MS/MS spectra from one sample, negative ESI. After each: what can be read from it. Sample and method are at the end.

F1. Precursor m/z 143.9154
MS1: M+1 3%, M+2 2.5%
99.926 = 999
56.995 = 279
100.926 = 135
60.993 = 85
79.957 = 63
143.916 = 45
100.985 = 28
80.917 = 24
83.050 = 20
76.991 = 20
No confident match or formula. RT = 18.8 min CE 77.

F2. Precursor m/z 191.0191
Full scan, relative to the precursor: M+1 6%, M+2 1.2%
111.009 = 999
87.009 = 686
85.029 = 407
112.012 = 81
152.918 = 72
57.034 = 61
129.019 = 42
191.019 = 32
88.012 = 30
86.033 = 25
Neutral formula C6H8O7 ([M-H]-); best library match Citric acid, SMILES O=C(O)CC(O)(CC(=O)O)C(=O)O. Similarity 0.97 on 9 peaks. RT = 18.6 min CE 77.
Assigned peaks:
  191.019 precursor
  129.019 C5H5O4- (CH2O3 lost)
  111.009 C5H3O3- (CH4O4 lost)
  87.009 C3H3O3-
  85.029 C4H5O2-
  57.034 C3H5O-

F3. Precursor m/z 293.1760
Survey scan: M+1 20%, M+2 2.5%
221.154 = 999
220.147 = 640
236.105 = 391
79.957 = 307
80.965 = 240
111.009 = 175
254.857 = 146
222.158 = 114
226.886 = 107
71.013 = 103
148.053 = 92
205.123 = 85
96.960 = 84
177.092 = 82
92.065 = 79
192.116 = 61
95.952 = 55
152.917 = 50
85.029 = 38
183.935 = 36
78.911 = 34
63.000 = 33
C17H25O4-; most likely C17H26O4 as [M-H]-. No structure assigned. RT = 18.7 min CE 77.
Assigned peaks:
  236.105 C13H16O4-•
  221.154 C14H21O2- (C3H4O2 lost)
  220.147 C14H20O2-•
  205.123 C13H17O2- (C4H8O2 lost)
  177.092 C11H13O2-
  111.009 C5H3O3-
  71.013 C3H3O2-
Structure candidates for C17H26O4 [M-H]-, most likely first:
  CC(C)(C)C1=CC(O)(CCC(=O)O)C=C(C(C)(C)C)C1=O: 0.35
  2-(3,5-ditert-butyl-4-hydroxyphenoxy)propanoic acid, CC(Oc1cc(C(C)(C)C)c(O)c(C(C)(C)C)c1)C(=O)O: 0.08
  something else: 0.57

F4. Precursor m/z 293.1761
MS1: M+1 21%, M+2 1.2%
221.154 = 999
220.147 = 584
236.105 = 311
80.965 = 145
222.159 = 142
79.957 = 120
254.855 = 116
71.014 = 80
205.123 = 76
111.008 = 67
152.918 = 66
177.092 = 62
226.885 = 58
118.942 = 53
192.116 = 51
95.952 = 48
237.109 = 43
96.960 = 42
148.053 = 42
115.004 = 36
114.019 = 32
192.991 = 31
C17H25O4-; most likely C17H26O4 as [M-H]-. No structure assigned. RT = 18.9 min CE 77.
Assigned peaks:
  236.105 C13H16O4-•
  221.154 C14H21O2- (C3H4O2 lost)
  220.147 C14H20O2-•
  205.123 C13H17O2- (C4H8O2 lost)
  177.092 C11H13O2-
  111.008 C5H3O3-
  71.014 C3H3O2-
Structure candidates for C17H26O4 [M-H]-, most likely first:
  CC(C)(C)C1=CC(O)(CCC(=O)O)C=C(C(C)(C)C)C1=O: 0.32
  2-(3,5-ditert-butyl-4-hydroxyphenoxy)propanoic acid, CC(Oc1cc(C(C)(C)C)c(O)c(C(C)(C)C)c1)C(=O)O: 0.10
  something else: 0.58

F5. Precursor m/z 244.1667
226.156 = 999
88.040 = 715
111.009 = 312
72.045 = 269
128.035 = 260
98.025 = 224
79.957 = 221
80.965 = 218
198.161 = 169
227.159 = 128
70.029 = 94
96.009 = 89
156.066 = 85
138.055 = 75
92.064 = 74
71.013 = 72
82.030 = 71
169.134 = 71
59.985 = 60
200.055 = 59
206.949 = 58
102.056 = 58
Ion formula C11H22N3O3-; adduct and structure open. Class: Carboxylic acids and derivatives. RT = 18.6 min CE 77.
Assigned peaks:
  226.156 C11H20N3O2- (H2O lost)
  198.161 C10H20N3O- (CH2O2 lost)
  169.134 C9H17N2O- (C2H5NO2 lost)
  156.066 C7H10NO3- (C4H12N2 lost)
  128.035 C5H6NO3-
  111.009 C5H3O3-
  102.056 C4H8NO2-
  98.025 C4H4NO2-
  96.009 C4H2NO2-
  88.040 C3H6NO2-
  82.030 C4H4NO-
  72.045 C3H6NO-
  71.013 C3H3O2-
  70.029 C3H4NO-

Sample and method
Organism listed for the study: Mus musculus
MS platform: Thermo Q Exactive Orbitrap
Run details: material: Feces; chromatography: HILIC; Merck SeQuant ZIC-pHILIC (150 x 2.1mm,5um)
Study: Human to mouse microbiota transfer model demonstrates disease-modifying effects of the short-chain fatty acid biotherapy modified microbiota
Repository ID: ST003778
